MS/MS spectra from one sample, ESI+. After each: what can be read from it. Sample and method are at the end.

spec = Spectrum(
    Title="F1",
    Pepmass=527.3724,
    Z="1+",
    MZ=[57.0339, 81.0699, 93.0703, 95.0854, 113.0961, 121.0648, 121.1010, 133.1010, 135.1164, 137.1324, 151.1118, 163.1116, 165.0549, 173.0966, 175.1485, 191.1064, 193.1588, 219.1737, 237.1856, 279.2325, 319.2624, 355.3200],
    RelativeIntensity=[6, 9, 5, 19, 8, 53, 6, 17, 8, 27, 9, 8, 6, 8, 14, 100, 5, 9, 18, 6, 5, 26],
    annotation=["C3H5O+", "C6H9+", "C7H9+", "C7H11+", "C7H13O+", "C8H9O+", "", "C10H13+", "C10H15+", "C10H17+", "C10H15O+", "C11H15O+", "C9H9O3+", "C12H13O+", "C13H19+", "C12H15O2+", "C13H21O+", "C15H23O+", "C15H25O2+", "C18H31O2+", "C21H35O2+", "C22H43O3+ (loss of C11H8O2)"]
)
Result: Formula only (level 4): ion C33H51O5+; adduct uncertain. Retention 7.4 min.

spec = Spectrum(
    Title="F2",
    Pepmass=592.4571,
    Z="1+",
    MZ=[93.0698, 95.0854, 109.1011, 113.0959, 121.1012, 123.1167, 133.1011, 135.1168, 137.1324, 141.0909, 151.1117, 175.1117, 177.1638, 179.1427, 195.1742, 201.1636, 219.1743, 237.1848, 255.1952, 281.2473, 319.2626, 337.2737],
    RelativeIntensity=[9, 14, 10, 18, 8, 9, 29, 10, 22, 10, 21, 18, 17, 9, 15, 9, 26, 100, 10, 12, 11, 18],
    annotation=["C7H9+", "C7H11+", "C8H13+", "C7H13O+", "", "C9H15+", "C10H13+", "C10H15+", "C10H17+", "C8H13O2+", "C10H15O+", "C12H15O+", "C13H21+", "C12H19O+", "C13H23O+", "C15H21+", "C15H23O+", "C15H25O2+", "C15H27O3+", "C18H33O2+", "C21H35O2+", "C21H37O3+"]
)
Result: Ion C35H62NO6+, likely [M+NH4]+ of C35H58O6; structure open. Retention 7.6 min.

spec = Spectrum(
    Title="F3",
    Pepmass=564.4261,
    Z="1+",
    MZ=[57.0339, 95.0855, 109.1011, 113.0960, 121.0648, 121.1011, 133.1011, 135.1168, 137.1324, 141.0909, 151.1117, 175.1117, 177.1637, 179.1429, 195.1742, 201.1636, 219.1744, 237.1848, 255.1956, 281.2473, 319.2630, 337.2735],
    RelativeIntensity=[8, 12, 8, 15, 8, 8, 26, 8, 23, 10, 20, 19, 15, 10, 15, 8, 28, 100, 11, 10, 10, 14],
    annotation=["C3H5O+", "C7H11+", "C8H13+", "C7H13O+", "C8H9O+", "", "C10H13+", "C10H15+", "C10H17+", "C8H13O2+", "C10H15O+", "C12H15O+", "C13H21+", "C12H19O+", "C13H23O+", "C15H21+", "C15H23O+", "C15H25O2+", "C15H27O3+", "C18H33O2+", "C21H35O2+", "C21H37O3+"]
)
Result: Composition C33H58NO6+; not identified further. Retention 7.6 min.

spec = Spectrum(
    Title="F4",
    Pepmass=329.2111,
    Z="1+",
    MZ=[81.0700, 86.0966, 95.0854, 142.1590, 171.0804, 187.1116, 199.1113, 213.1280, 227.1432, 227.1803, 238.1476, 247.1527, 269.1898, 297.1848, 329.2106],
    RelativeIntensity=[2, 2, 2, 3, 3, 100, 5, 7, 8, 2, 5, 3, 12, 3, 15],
    annotation=["", "", "", "", "C12H11O+ (loss of C9H18O2)", "C13H15O+ (loss of C8H14O2)", "C14H15O+ (loss of C7H14O2)", "C15H17O+ (loss of C6H12O2)", "C16H19O+ (loss of C5H10O2)", "C17H23+ (loss of C4H6O3)", "", "", "C19H25O+ (loss of C2H4O2)", "", "C21H29O3+ precursor"]
)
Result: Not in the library, but it fragments like 1,4a-dimethyl-9-oxo-7-propan-2-yl-3,4,10,10a-tetrahydro-2H-phenanthrene-1-carboxylic acid (CC(C)c1ccc2c(c1)C(=O)CC1C(C)(C(=O)O)CCCC21C) offset by +14.0157 = +CH2. Ion C21H29O3+, neutral C21H28O3. The scaffold is a hypothesis. Retention 7.1 min.

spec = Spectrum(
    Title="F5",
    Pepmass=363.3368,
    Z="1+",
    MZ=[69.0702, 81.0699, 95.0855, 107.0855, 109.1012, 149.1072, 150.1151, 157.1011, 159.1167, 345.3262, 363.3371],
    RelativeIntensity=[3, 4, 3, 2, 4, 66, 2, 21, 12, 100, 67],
    annotation=["", "", "", "", "", "C9H13N2+", "", "C12H13+", "C12H15+", "C23H41N2+ (loss of H2O)", "C23H43N2O+ precursor"]
)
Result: Ion C23H43N2O+, likely [M+H]+ of C23H42N2O; structure open. Retention 7.1 min.

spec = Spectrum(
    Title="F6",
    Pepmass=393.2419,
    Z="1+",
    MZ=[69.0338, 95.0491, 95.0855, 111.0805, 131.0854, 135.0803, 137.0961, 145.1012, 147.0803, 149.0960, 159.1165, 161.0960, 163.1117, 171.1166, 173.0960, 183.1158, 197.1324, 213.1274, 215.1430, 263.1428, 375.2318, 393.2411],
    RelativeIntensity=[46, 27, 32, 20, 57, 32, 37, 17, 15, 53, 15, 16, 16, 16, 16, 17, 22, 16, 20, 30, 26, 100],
    annotation=["C4H5O+", "C6H7O+", "C7H11+", "C7H11O+", "C10H11+", "C9H11O+", "C9H13O+", "C11H13+", "C10H11O+", "C10H13O+", "C12H15+", "C11H13O+", "C11H15O+", "C13H15+", "C12H13O+", "C14H15+", "C15H17+ (loss of C11H16O3)", "C15H17O+ (loss of C11H16O2)", "C15H19O+ (loss of C11H14O2)", "C19H19O+ (loss of C7H14O2)", "C26H31O2+ (loss of H2O)", "C26H33O3+ precursor"]
)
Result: Best ion formula, uncertain: C26H33O3+. Retention 6.8 min.

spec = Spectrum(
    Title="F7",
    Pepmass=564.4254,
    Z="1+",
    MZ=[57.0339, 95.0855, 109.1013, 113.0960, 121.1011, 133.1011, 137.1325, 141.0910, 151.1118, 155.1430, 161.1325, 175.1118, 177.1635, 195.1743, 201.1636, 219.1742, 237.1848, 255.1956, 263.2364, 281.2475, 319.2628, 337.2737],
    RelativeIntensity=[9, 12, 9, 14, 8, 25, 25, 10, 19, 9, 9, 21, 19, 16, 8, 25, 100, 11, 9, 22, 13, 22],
    annotation=["C3H5O+", "C7H11+", "C8H13+", "C7H13O+", "", "C10H13+", "C10H17+", "C8H13O2+", "C10H15O+", "C10H19O+", "C12H17+", "C12H15O+", "C13H21+", "C13H23O+", "C15H21+", "C15H23O+", "C15H25O2+", "C15H27O3+", "C18H31O+", "C18H33O2+", "C21H35O2+", "C21H37O3+"]
)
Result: Composition C33H58NO6+; not identified further. Retention 7.0 min.

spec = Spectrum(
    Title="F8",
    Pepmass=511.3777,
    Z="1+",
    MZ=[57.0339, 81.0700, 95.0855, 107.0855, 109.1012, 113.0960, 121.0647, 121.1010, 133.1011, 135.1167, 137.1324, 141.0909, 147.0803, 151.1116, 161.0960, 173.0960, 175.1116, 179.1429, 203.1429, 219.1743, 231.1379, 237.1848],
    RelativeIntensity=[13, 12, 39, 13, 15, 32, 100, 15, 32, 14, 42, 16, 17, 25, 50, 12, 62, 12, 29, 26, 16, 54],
    annotation=["C3H5O+", "C6H9+", "C7H11+", "C8H11+", "C8H13+", "C7H13O+", "C8H9O+", "", "C10H13+", "C10H15+", "C10H17+", "C8H13O2+", "C10H11O+", "C10H15O+", "C11H13O+", "C12H13O+", "C12H15O+", "C12H19O+", "C14H19O+", "C15H23O+", "C15H19O2+", "C15H25O2+"]
)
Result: Best ion formula, uncertain: C33H51O4+. Retention 7.6 min.

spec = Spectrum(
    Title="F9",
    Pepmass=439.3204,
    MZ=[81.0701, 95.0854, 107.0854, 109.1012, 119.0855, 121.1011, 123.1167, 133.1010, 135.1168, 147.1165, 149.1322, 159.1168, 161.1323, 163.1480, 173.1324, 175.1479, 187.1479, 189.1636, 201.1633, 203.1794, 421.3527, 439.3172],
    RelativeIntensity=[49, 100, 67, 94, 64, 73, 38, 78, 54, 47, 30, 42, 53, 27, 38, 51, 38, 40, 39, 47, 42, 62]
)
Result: Unknown. Retention 7.0 min.

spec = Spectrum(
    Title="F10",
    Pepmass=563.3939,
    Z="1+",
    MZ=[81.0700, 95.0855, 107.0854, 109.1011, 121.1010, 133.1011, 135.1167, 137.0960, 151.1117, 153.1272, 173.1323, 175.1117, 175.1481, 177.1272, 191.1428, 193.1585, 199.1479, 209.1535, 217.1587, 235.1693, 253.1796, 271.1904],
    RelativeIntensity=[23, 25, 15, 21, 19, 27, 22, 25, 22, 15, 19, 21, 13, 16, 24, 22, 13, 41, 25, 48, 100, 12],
    annotation=["C6H9+", "C7H11+", "C8H11+", "C8H13+", "", "C10H13+", "C10H15+", "C9H13O+", "C10H15O+", "C10H17O+", "C13H17+", "C12H15O+", "C13H19+", "C12H17O+", "C13H19O+", "C13H21O+", "C15H19+", "C13H21O2+", "C15H21O+", "C15H23O2+", "C15H25O3+", "C15H27O4+"]
)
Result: Composition C33H55O7+; not identified further. Retention 6.6 min.

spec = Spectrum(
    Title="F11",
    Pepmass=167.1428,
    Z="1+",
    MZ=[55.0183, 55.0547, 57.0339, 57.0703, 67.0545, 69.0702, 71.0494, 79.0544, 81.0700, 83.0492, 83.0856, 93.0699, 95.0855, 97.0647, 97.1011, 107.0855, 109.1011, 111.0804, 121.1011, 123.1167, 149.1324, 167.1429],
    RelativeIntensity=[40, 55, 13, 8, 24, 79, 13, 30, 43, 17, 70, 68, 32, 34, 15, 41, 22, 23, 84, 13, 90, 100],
    annotation=["C3H3O+ (loss of C8H16)", "C4H7+ (loss of C7H12O)", "C3H5O+ (loss of C8H14)", "C4H9+ (loss of C7H10O)", "C5H7+ (loss of C6H12O)", "C5H9+ (loss of C6H10O)", "C4H7O+ (loss of C7H12)", "C6H7+ (loss of C5H12O)", "C6H9+ (loss of C5H10O)", "C5H7O+ (loss of C6H12)", "C6H11+ (loss of C5H8O)", "C7H9+ (loss of C4H10O)", "C7H11+ (loss of C4H8O)", "C6H9O+ (loss of C5H10)", "C7H13+ (loss of C4H6O)", "C8H11+ (loss of C3H8O)", "C8H13+ (loss of C3H6O)", "C7H11O+ (loss of C4H8)", "", "C9H15+ (loss of C2H4O)", "C11H17+ (loss of H2O)", "C11H19O+ precursor"]
)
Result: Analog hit: 10-Hydroxydecanoic acid | O=C(O)CCCCCCCCCO | [M+H-2H2O]+ | delta +14.0157 | +CH2. Ion formula C11H19O+. Reads as one more CH2 (methylated form or homolog). Treat the relationship as a lead only. Retention 7.0 min.

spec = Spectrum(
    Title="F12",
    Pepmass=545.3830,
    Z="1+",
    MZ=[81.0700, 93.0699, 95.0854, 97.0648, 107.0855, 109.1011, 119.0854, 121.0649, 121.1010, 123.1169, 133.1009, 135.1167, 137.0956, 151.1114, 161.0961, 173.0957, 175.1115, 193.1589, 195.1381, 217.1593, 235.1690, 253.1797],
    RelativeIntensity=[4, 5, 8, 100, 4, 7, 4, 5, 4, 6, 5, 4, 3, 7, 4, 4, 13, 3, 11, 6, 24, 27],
    annotation=["C6H9+", "C7H9+", "C7H11+", "C6H9O+", "C8H11+", "C8H13+", "", "C8H9O+", "", "C9H15+", "C10H13+", "C10H15+", "", "C10H15O+", "C11H13O+", "C12H13O+", "C12H15O+", "", "C12H19O2+", "C15H21O+", "C15H23O2+", "C15H25O3+"]
)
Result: Best ion formula, uncertain: C33H53O6+. Retention 6.8 min.

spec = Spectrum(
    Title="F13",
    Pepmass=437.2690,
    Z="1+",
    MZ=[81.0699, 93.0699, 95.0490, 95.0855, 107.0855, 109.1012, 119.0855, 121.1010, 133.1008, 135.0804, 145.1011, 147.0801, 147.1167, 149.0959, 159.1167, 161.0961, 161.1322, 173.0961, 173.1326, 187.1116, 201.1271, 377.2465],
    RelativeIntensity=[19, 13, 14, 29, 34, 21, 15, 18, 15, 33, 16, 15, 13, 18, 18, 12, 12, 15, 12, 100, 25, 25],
    annotation=["C6H9+", "C7H9+", "C6H7O+", "C7H11+", "C8H11+", "C8H13+", "C9H11+", "", "C10H13+", "C9H11O+", "C11H13+", "C10H11O+", "C11H15+", "C10H13O+", "C12H15+", "C11H13O+", "C12H17+", "C12H13O+", "C13H17+", "C13H15O+", "C14H17O+", "C26H33O2+ (loss of C2H4O2)"]
)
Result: Best ion formula, uncertain: C28H37O4+. Retention 7.4 min.
Structure candidates for C28H36O4 [M+H]+, most likely first: Azadirone, CC(=O)OC1CC2C(C)(C)C(=O)C=CC2(C)C2CCC3(C)C(=CCC3c3ccoc3)C12C, p=0.28; something else, p=0.72

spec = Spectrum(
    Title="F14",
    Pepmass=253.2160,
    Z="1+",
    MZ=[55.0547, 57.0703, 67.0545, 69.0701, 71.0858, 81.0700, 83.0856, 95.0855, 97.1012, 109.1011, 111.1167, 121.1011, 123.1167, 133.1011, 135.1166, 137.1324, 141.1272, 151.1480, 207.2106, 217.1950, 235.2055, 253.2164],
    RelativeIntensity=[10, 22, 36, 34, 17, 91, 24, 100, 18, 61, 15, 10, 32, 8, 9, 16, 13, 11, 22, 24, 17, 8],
    annotation=["C4H7+ (loss of C12H22O2)", "C4H9+ (loss of C12H20O2)", "C5H7+ (loss of C11H22O2)", "C5H9+ (loss of C11H20O2)", "C5H11+ (loss of C11H18O2)", "C6H9+ (loss of C10H20O2)", "C6H11+ (loss of C10H18O2)", "C7H11+ (loss of C9H18O2)", "C7H13+ (loss of C9H16O2)", "C8H13+ (loss of C8H16O2)", "C8H15+ (loss of C8H14O2)", "", "C9H15+ (loss of C7H14O2)", "C10H13+ (loss of C6H16O2)", "C10H15+ (loss of C6H14O2)", "C10H17+ (loss of C6H12O2)", "C9H17O+ (loss of C7H12O)", "C11H19+ (loss of C5H10O2)", "C15H27+ (loss of CH2O2)", "C16H25+ (loss of 2 H2O)", "C16H27O+ (loss of H2O)", "C16H29O2+ precursor"]
)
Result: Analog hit: 8-hydroxy-8-(3-octyloxiran-2-yl)octanoic acid | CCCCCCCCC1OC1C(O)CCCCCCC(=O)O | [M+H-2H2O]+ | delta -26.0157 | -C2H2. That gives C16H29O2+. The scaffold is a hypothesis. Retention 6.6 min.

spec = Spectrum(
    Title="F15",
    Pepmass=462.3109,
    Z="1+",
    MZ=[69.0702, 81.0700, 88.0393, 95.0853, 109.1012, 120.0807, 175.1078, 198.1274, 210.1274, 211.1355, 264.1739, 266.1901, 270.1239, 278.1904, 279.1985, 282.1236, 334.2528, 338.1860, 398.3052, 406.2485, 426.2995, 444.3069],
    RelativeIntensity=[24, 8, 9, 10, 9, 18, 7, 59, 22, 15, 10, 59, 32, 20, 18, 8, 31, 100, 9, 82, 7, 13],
    annotation=["", "", "", "", "", "", "", "C14H16N+", "C15H16N+", "C15H17N+•", "C19H22N+ (loss of C10H18N2O2)", "C19H24N+ (loss of C10H16N2O2)", "C15H16N3O2+ (loss of C14H24)", "C20H24N+ (loss of C9H16N2O2)", "C20H25N+•", "C16H16N3O2+ (loss of C13H24)", "C24H32N+ (loss of C5H8N2O2)", "C20H24N3O2+ (loss of C9H16)", "", "C25H32N3O2+ (loss of C4H8)", "", ""]
)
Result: Formula C29H39N3O2, ion [M+H]+. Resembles echinulin (C=CC(C)(C)c1[nH]c2c(CC=C(C)C)cc(CC=C(C)C)cc2c1CC1NC(=O)C(C)NC1=O) but not peak for peak; possibly an isomer. Belongs to Carboxylic acids and derivatives. Retention 6.7 min.

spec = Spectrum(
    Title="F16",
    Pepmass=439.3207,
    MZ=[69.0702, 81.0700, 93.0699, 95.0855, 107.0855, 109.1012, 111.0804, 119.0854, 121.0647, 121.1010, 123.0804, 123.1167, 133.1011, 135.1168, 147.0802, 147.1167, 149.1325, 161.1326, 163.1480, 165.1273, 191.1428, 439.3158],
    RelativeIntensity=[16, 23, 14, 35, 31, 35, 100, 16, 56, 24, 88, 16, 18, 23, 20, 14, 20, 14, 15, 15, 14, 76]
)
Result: No annotation. Retention 7.5 min.

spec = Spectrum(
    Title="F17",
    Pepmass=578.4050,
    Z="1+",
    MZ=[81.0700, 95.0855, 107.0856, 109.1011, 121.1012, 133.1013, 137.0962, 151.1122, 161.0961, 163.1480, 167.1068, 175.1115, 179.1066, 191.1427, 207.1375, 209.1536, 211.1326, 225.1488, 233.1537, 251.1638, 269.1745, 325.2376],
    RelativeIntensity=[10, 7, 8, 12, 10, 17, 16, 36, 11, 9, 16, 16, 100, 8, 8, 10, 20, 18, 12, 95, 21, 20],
    annotation=["C6H9+", "C7H11+", "C8H11+", "C8H13+", "", "C10H13+", "C9H13O+", "C10H15O+", "C11H13O+", "C12H19+", "C10H15O2+", "C12H15O+", "C11H15O2+", "C13H19O+", "C13H19O2+", "C13H21O2+", "C12H19O3+", "C13H21O3+", "C15H21O2+", "C15H23O3+", "C15H25O4+", "C19H33O4+"]
)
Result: Best ion formula, uncertain: C33H56NO7+. Retention 7.2 min.

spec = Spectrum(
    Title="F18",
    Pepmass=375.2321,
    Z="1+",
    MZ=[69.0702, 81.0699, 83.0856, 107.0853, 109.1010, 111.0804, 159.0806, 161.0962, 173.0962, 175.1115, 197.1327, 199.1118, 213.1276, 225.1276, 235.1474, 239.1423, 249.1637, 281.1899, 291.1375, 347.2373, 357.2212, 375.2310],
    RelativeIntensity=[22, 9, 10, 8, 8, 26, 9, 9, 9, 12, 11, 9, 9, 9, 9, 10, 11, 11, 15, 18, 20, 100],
    annotation=["C5H9+", "C6H9+", "C6H11+", "C8H11+", "C8H13+", "C7H11O+", "C11H11O+", "C11H13O+", "C12H13O+", "C12H15O+", "C15H17+ (loss of C11H14O2)", "C14H15O+ (loss of C12H16O)", "C15H17O+ (loss of C11H14O)", "C16H17O+ (loss of C10H14O)", "C18H19+ (loss of C8H12O2)", "C17H19O+ (loss of C9H12O)", "C19H21+ (loss of C7H10O2)", "C20H25O+ (loss of C6H6O)", "C20H19O2+ (loss of C6H12)", "C25H31O+ (loss of CO)", "C26H29O+ (loss of H2O)", "C26H31O2+ precursor"]
)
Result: Level 4: C26H31O2+. Retention 6.6 min.

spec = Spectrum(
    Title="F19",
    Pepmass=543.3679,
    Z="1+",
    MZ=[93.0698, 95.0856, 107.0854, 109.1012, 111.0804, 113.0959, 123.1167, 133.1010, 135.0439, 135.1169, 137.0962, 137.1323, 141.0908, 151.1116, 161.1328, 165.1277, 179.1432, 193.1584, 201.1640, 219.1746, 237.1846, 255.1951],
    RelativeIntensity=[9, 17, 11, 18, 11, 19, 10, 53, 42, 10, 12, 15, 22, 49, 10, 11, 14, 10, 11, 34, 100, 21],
    annotation=["C7H9+", "C7H11+", "C8H11+", "C8H13+", "C7H11O+", "C7H13O+", "C9H15+", "C10H13+", "C8H7O2+", "C10H15+", "C9H13O+", "C10H17+", "C8H13O2+", "C10H15O+", "C12H17+", "C11H17O+", "C12H19O+", "C13H21O+", "C15H21+", "C15H23O+", "C15H25O2+", "C15H27O3+"]
)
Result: Best ion formula, uncertain: C33H51O6+. Retention 7.3 min.

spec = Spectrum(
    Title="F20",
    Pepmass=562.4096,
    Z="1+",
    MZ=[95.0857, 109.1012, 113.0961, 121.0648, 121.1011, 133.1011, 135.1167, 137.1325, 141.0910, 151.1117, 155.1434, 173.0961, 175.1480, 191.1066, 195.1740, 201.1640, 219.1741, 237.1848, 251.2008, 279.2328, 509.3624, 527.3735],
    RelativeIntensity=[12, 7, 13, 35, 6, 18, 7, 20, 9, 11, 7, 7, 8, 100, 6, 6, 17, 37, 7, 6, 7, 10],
    annotation=["C7H11+", "C8H13+", "C7H13O+", "C8H9O+", "", "C10H13+", "C10H15+", "C10H17+", "C8H13O2+", "C10H15O+", "C10H19O+", "C12H13O+", "C13H19+", "C12H15O2+", "C13H23O+", "C15H21+", "C15H23O+", "C15H25O2+", "C16H27O2+", "", "C33H49O4+ (loss of 2 H2O + NH3)", "C33H51O5+ (loss of H2O + NH3)"]
)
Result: Composition C33H56NO6+; not identified further. Retention 7.3 min.

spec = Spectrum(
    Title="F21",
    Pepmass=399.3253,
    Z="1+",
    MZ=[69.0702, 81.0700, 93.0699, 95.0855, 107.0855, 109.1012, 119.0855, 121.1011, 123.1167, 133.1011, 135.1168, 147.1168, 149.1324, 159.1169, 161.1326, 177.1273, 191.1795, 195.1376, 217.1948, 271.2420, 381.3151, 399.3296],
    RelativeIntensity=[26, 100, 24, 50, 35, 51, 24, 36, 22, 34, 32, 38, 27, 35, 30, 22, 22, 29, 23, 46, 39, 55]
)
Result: Unknown. Retention 7.3 min.

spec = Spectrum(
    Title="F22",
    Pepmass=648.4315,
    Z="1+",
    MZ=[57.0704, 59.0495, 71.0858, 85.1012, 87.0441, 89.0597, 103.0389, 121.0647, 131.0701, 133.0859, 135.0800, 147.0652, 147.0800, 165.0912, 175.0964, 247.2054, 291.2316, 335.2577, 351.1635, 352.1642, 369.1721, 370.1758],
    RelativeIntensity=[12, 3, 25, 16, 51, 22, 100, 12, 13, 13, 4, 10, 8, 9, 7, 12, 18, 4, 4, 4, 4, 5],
    annotation=["C4H9+", "", "C5H11+", "C6H13+", "C4H7O2+", "C4H9O2+", "C4H7O3+", "C8H9O+", "C6H11O3+", "C6H13O3+", "C9H11O+", "C6H11O4+", "C10H11O+", "C10H13O2+", "C8H15O4+", "C17H27O+", "C19H31O2+", "C21H35O3+", "", "", "", ""]
)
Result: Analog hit: Nonoxynol-9 | CCCCCCCCCc1ccc(OCCOCCOCCOCCOCCOCCOCCOCCOCCO)cc1 | [M+NH4]+ | delta +13.9793 | +O -H2. Ion C33H62NO11+, neutral C33H58O11. Probably CH2 oxidized to a carbonyl; the site is not known. The link is tentative. Retention 6.9 min.

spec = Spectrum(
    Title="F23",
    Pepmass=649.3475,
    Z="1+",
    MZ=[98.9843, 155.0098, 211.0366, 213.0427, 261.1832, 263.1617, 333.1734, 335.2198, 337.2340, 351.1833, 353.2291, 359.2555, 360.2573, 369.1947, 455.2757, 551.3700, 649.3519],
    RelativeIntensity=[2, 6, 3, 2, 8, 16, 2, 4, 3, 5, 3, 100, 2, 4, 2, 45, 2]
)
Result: Not annotated. Retention 6.7 min.

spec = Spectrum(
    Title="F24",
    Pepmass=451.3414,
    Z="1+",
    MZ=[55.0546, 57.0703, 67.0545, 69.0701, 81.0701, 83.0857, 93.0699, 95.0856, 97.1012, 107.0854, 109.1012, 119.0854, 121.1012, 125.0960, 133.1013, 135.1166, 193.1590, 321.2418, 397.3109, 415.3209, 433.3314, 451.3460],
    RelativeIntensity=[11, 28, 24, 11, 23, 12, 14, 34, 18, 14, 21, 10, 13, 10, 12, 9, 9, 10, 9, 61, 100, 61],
    annotation=["C4H7+", "", "C5H7+", "C5H9+", "C6H9+", "C6H11+", "C7H9+", "C7H11+", "C7H13+", "C8H11+", "C8H13+", "C9H11+", "", "", "C10H13+", "C10H15+", "C13H21O+", "C20H33O3+ (loss of C7H14O2)", "C27H41O2+ (loss of 3 H2O)", "C27H43O3+ (loss of 2 H2O)", "C27H45O4+ (loss of H2O)", "C27H47O5+ precursor"]
)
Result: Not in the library, but it fragments like Isomuronic acid (CC(=O)CCCCCCCCCCCCCC1OC(=O)C(C)=C1C(=O)O) offset by +84.0939 = +C6H12. Likely C27H46O5, observed as [M+H]+. The formula is firmer than the structure. Retention 7.0 min.

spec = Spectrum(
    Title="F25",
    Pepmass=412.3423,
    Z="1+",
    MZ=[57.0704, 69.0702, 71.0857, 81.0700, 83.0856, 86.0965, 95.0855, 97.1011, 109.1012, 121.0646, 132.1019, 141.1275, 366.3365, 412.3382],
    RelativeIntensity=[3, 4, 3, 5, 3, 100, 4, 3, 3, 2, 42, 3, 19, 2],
    annotation=["C4H9+", "C5H9+", "C5H11+", "C6H9+", "C6H11+", "C5H12N+", "C7H11+", "C7H13+", "C8H13+", "", "C6H14NO2+", "C9H17O+", "C23H44NO2+ (loss of CH2O2)", "C24H46NO4+ precursor"]
)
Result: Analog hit: a known compound | CCCCCCCCCCCCCCC(=O)NC(CC(C)C)C(=O)O | [M+H]+ | delta +56.0262 | +C3H4O. Ion C24H46NO4+, neutral C24H45NO4. Retention 7.3 min.

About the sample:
Source given for the study: environmental samples
MS platform: Q Exactive
Sample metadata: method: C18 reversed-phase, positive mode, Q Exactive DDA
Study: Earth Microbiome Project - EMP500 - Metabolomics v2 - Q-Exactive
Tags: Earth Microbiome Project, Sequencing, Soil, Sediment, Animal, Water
